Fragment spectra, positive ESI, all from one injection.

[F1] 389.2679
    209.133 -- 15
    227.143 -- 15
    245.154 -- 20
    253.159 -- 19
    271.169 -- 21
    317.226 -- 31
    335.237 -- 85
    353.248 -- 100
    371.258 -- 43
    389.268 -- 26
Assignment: Ion formula C24H37O4+; adduct and structure open. Likely class: Steroids and steroid derivatives. Confidence 1.00. tR 239 s.
Peak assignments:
209.133 = C16H17+
227.143 = C16H19O+
245.154 = C16H21O2+
271.169 = C18H23O2+
317.226 = C24H29+
335.237 = C24H31O+
353.248 = C24H33O2+
371.258 = C24H35O3+
389.268 = C24H37O4+ (precursor)

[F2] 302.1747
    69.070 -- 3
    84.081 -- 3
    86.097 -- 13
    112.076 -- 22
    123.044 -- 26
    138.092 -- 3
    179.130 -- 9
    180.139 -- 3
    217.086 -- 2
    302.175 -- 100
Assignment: Ion C18H24NO3+, likely [M+H]+ of C18H23NO3; structure open. Confidence 0.95. tR 240 s.
Peak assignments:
69.070 = C5H9+
84.081 = C5H10N+
86.097 = C5H12N+
112.076 = C6H10NO+
123.044 = C7H7O2+
138.092 = C8H12NO+
179.130 = C11H17NO+•
180.139 = C11H18NO+
217.086 = C13H13O3+
302.175 = C18H24NO3+ (precursor)
Chance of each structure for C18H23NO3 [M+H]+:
0.19 O=C(C=CC=CCCc1ccc(O)c(O)c1)N1CCCCC1 (in silico)
0.81 other

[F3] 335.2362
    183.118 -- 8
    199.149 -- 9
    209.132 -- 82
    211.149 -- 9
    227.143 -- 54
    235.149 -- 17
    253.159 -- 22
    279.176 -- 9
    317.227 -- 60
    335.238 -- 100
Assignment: Tentative composition C24H31O+. May be an in-source fragment. Confidence 0.85. May be an in-source fragment of F1. tR 240 s.
Peak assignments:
183.118 = C14H15+
199.149 = C15H19+
209.132 = C16H17+
211.149 = C16H19+
227.143 = C16H19O+
253.159 = C18H21O+
279.176 = C20H23O+
317.227 = C24H29+
335.238 = C24H31O+ (precursor)

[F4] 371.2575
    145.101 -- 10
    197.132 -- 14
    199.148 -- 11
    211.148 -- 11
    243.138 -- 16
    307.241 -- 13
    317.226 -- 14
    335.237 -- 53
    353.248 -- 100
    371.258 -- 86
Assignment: Ion formula C24H35O3+; adduct and structure open. Likely class: Steroids and steroid derivatives. Confidence 1.00. tR 241 s.
Peak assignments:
145.101 = C11H13+
197.132 = C15H17+
199.148 = C15H19+
211.148 = C16H19+
243.138 = C16H19O2+
307.241 = C23H31+
317.226 = C24H29+
335.237 = C24H31O+
353.248 = C24H33O2+
371.258 = C24H35O3+ (precursor)

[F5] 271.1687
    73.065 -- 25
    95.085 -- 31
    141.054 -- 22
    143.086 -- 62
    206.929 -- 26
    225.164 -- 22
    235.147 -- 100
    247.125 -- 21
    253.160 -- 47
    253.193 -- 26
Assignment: Ion formula C18H23O2+; adduct and structure open. Confidence 0.96. tR 241 s.
Peak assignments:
73.065 = C4H9O+
95.085 = C7H11+
143.086 = C11H11+
225.164 = C17H21+
235.147 = C18H19+
253.160 = C18H21O+
Chance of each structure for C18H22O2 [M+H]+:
0.18 3beta-Hydroxy-5,7,9-estratrien-17-one, CC12CCc3c(ccc4c3CCC(O)C4)C1CCC2=O
0.82 other

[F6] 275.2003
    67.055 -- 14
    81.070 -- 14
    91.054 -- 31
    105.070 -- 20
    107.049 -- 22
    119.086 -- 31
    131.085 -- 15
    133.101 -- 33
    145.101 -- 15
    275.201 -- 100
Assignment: Ion formula C18H27O2+; adduct and structure open. Likely class: Fatty Acyls. Confidence 1.00. tR 246 s.
Peak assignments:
67.055 = C5H7+
81.070 = C6H9+
91.054 = C7H7+
105.070 = C8H9+
107.049 = C7H7O+
119.086 = C9H11+
131.085 = C10H11+
133.101 = C10H13+
145.101 = C11H13+
275.201 = C18H27O2+ (precursor)

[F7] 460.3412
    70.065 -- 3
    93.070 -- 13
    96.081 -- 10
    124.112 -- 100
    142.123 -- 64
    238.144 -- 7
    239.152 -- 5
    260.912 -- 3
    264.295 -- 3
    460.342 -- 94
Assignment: Ion formula C28H46NO4+; adduct and structure open. Confidence 0.98. tR 247 s.
Peak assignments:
93.070 = C7H9+
96.081 = C6H10N+
124.112 = C8H14N+
142.123 = C8H16NO+
238.144 = C13H20NO3+
460.342 = C28H46NO4+ (precursor)

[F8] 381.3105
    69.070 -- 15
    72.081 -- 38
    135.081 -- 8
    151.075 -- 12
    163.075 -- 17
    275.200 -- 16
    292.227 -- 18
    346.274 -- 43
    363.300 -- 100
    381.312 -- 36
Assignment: Ion C22H41N2O3+, likely [M+H]+ of C22H40N2O3; structure open. Confidence 0.93. tR 247 s.
Peak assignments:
69.070 = C5H9+
72.081 = C4H10N+
135.081 = C9H11O+
151.075 = C9H11O2+
163.075 = C10H11O2+
292.227 = C18H30NO2+
346.274 = C22H36NO2+
363.300 = C22H39N2O2+
381.312 = C22H41N2O3+ (precursor)

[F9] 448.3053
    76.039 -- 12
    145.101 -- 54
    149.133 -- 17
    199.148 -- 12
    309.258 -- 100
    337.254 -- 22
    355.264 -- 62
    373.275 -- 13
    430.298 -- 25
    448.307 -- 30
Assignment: Ion formula C26H42NO5+; adduct and structure open. Likely class: Steroids and steroid derivatives. Confidence 1.00. tR 247 s.
Peak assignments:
76.039 = C2H6NO2+
145.101 = C11H13+
149.133 = C11H17+
199.148 = C15H19+
309.258 = C23H33+
337.254 = C24H33O+
355.264 = C24H35O2+
373.275 = C24H37O3+
448.307 = C26H42NO5+ (precursor)

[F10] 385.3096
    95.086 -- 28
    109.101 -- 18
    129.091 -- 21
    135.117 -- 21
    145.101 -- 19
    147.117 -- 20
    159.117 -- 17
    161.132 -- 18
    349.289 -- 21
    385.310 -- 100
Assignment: Level 3: related to the [M+H-H2O]+ ion of 24-oxocholesterol (LMST01010133), CC(C)C(=O)CCC(C)C1CCC2C3CC=C4CC(O)CCC4(C)C3CCC12C, with +O -CH2 (+1.9793 Da). That gives C26H41O2+. The formula is firmer than the structure. tR 248 s.
Peak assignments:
95.086 = C7H11+
109.101 = C8H13+
129.091 = C7H13O2+
135.117 = C10H15+
145.101 = C11H13+
147.117 = C11H15+
159.117 = C12H15+
161.132 = C12H17+
385.310 = C26H41O2+ (precursor)

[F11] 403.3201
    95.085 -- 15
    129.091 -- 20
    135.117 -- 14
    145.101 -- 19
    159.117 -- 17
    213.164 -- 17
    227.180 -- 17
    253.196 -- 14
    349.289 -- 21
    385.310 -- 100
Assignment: Ion formula C26H43O3+; adduct and structure open. Likely class: Steroids and steroid derivatives. Confidence 1.00. tR 248 s.
Peak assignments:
95.085 = C7H11+
129.091 = C7H13O2+
135.117 = C10H15+
145.101 = C11H13+
159.117 = C12H15+
213.164 = C16H21+
227.180 = C17H23+
349.289 = C26H37+
385.310 = C26H41O2+

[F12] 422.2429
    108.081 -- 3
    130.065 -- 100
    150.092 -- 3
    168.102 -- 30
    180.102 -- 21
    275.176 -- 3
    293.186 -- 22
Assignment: Ion C25H32N3O3+, likely [M+H]+ of C25H31N3O3; structure open. Confidence 0.90. tR 253 s.
Peak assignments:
130.065 = C9H8N+
168.102 = C9H14NO2+
180.102 = C10H14NO2+
293.186 = C16H25N2O3+

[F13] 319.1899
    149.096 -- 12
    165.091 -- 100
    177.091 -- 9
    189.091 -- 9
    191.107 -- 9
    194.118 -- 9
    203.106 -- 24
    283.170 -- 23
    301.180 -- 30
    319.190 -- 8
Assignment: Ion formula C19H27O4+; adduct and structure open. Confidence 1.00. tR 258 s.
Peak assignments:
149.096 = C10H13O+
165.091 = C10H13O2+
177.091 = C11H13O2+
189.091 = C12H13O2+
191.107 = C12H15O2+
203.106 = C13H15O2+
283.170 = C19H23O2+
301.180 = C19H25O3+
319.190 = C19H27O4+ (precursor)

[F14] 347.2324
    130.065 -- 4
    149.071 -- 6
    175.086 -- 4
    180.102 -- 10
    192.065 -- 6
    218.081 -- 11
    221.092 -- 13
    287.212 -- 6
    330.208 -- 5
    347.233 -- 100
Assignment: Ion C20H31N2O3+, likely [M+H]+ of C20H30N2O3; structure open. Confidence 0.87. tR 259 s.
Peak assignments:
130.065 = C9H8N+
149.071 = C8H9N2O+
175.086 = C10H11N2O+
180.102 = C10H14NO2+
192.065 = C10H10NO3+
218.081 = C12H12NO3+
221.092 = C11H13N2O3+
287.212 = C18H27N2O+
330.208 = C20H28NO3+
347.233 = C20H31N2O3+ (precursor)

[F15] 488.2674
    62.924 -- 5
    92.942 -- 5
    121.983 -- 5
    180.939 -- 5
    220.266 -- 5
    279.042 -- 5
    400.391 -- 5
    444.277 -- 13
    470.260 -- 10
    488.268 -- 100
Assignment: Unknown. tR 260 s.

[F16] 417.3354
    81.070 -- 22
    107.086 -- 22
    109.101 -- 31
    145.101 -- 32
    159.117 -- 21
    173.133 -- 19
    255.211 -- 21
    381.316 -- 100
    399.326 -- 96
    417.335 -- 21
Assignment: Ion formula C27H45O3+; adduct and structure open. Likely class: Steroids and steroid derivatives. Confidence 1.00. tR 260 s.
Peak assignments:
81.070 = C6H9+
107.086 = C8H11+
109.101 = C8H13+
145.101 = C11H13+
159.117 = C12H15+
173.133 = C13H17+
255.211 = C19H27+
381.316 = C27H41O+
399.326 = C27H43O2+
417.335 = C27H45O3+ (precursor)

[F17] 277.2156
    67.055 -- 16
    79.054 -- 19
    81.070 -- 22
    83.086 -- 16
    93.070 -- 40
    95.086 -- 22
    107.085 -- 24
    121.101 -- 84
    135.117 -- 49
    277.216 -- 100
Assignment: Ion formula C18H29O2+; adduct and structure open. Likely class: Fatty Acyls. Confidence 1.00. tR 261 s.
Peak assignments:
67.055 = C5H7+
79.054 = C6H7+
81.070 = C6H9+
83.086 = C6H11+
93.070 = C7H9+
95.086 = C7H11+
107.085 = C8H11+
121.101 = C9H13+
135.117 = C10H15+
277.216 = C18H29O2+ (precursor)

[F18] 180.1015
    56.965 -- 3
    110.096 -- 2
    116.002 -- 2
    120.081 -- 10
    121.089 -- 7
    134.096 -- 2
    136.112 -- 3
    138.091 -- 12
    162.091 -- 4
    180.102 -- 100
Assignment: Ion formula C10H14NO2+; adduct and structure open. Confidence 0.99. tR 262 s.
Peak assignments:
110.096 = C7H12N+
120.081 = C8H10N+
121.089 = C8H11N+•
134.096 = C9H12N+
136.112 = C9H14N+
138.091 = C8H12NO+
162.091 = C10H12NO+
180.102 = C10H14NO2+ (precursor)

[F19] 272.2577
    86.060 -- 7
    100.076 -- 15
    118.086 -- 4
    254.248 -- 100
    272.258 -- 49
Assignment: Ion C16H34NO2+, likely [M+H]+ of C16H33NO2; structure open. Confidence 0.81. tR 263 s.
Peak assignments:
86.060 = C4H8NO+
100.076 = C5H10NO+
254.248 = C16H32NO+
272.258 = C16H34NO2+ (precursor)
Chance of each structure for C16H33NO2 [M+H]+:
0.11 CCCCCCCCCCCCN1CCOC(O)C1 (in silico)
0.89 other

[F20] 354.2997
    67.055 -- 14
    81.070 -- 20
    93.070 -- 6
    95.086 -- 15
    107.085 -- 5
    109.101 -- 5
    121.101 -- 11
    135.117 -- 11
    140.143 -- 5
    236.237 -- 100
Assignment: Ion C21H40NO3+, likely [M+H]+ of C21H39NO3; structure open. Confidence 0.90. tR 263 s.
Peak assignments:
67.055 = C5H7+
81.070 = C6H9+
93.070 = C7H9+
95.086 = C7H11+
107.085 = C8H11+
109.101 = C8H13+
121.101 = C9H13+
135.117 = C10H15+
140.143 = C9H18N+
236.237 = C16H30N+

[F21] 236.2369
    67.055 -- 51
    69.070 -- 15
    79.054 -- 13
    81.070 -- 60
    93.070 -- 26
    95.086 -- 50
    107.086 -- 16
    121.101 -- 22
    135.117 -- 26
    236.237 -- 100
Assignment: Ion formula C16H30N+; adduct and structure open. Confidence 0.99. tR 264 s.
Peak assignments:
67.055 = C5H7+
69.070 = C5H9+
79.054 = C6H7+
81.070 = C6H9+
93.070 = C7H9+
95.086 = C7H11+
107.086 = C8H11+
121.101 = C9H13+
135.117 = C10H15+
236.237 = C16H30N+ (precursor)

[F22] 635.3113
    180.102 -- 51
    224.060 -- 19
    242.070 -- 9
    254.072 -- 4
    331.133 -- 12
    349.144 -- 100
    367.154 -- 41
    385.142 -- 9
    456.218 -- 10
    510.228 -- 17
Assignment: No confident match or formula. tR 265 s.

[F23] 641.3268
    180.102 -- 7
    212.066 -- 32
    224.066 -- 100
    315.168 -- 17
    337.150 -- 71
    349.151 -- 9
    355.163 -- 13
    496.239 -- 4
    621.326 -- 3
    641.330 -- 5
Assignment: No annotation. tR 265 s.

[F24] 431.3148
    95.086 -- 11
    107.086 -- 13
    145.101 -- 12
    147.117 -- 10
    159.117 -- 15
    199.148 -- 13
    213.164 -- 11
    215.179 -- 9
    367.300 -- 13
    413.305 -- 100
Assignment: Ion formula C27H43O4+; adduct and structure open. Likely class: Steroids and steroid derivatives. Confidence 1.00. tR 269 s.
Peak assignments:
95.086 = C7H11+
107.086 = C8H11+
145.101 = C11H13+
147.117 = C11H15+
159.117 = C12H15+
199.148 = C15H19+
213.164 = C16H21+
215.179 = C16H23+
367.300 = C26H39O+
413.305 = C27H41O3+

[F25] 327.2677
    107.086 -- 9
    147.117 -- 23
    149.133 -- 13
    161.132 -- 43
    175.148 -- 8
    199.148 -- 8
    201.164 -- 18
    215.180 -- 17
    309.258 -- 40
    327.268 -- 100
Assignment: Ion formula C23H35O+; adduct and structure open. Likely class: Steroids and steroid derivatives. Confidence 1.00. tR 270 s.
Peak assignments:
107.086 = C8H11+
147.117 = C11H15+
149.133 = C11H17+
161.132 = C12H17+
175.148 = C13H19+
199.148 = C15H19+
201.164 = C15H21+
215.180 = C16H23+
309.258 = C23H33+
327.268 = C23H35O+ (precursor)

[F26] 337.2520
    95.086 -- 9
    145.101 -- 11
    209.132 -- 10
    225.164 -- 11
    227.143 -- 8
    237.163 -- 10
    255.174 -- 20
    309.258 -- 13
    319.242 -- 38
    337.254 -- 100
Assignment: Ion formula C24H33O+; adduct and structure open. Confidence 0.90. tR 270 s.
Peak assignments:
95.086 = C7H11+
145.101 = C11H13+
209.132 = C16H17+
225.164 = C17H21+
227.143 = C16H19O+
237.163 = C18H21+
255.174 = C18H23O+
309.258 = C23H33+
319.242 = C24H31+
337.254 = C24H33O+ (precursor)

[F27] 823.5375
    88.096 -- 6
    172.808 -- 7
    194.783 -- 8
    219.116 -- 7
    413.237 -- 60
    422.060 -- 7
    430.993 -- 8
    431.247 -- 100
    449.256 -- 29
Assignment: Unknown. tR 274 s.

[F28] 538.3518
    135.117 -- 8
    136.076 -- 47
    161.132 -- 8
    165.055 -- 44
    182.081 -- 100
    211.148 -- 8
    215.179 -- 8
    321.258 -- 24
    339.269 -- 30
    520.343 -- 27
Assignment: Ion formula C33H48NO5+; adduct and structure open. Likely class: Steroids and steroid derivatives. Confidence 1.00. tR 275 s.
Peak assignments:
135.117 = C10H15+
136.076 = C8H10NO+
161.132 = C12H17+
165.055 = C9H9O3+
182.081 = C9H12NO3+
211.148 = C16H19+
215.179 = C16H23+
321.258 = C24H33+
339.269 = C24H35O+
520.343 = C33H46NO4+

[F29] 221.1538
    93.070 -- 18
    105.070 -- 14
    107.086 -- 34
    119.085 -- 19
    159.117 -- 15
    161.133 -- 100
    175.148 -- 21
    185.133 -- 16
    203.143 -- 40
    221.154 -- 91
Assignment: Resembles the [M+H-H2O]+ spectrum of Walleminone (C=C1CC(O)C(O)C(C)C(=O)CC2C1CC2(C)C, m/z 235.1693); the precursor differs by -CH2. That gives C14H21O2+. The scaffold is a hypothesis. tR 276 s.
Peak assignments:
93.070 = C7H9+
105.070 = C8H9+
107.086 = C8H11+
119.085 = C9H11+
159.117 = C12H15+
161.133 = C12H17+
175.148 = C13H19+
185.133 = C14H17+
203.143 = C14H19O+
221.154 = C14H21O2+ (precursor)

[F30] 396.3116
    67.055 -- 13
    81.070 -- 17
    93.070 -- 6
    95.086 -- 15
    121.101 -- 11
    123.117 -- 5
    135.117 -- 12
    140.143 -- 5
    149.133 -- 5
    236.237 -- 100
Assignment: Ion formula C23H42NO4+; adduct and structure open. Likely class: Fatty Acyls. Confidence 0.94. tR 279 s.
Peak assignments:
67.055 = C5H7+
81.070 = C6H9+
93.070 = C7H9+
95.086 = C7H11+
121.101 = C9H13+
123.117 = C9H15+
135.117 = C10H15+
140.143 = C9H18N+
149.133 = C11H17+
236.237 = C16H30N+

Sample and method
Organism: Homo sapiens
Instrument: Q Exactive
Study design: Pilot metabolomics of people with rheumatoid arthritis on a diet intervention. Feces, blood plasma and blood serum were sampled before (day -14), at start (day 0) and after (day +14) the diet.
This injection: treatment: Rox diet; clinical group: rheumatoid arthritis; material: feces; time: day 0 of diet
Data set: Pilot Data - Human Rheumatoid arthritis
Keywords: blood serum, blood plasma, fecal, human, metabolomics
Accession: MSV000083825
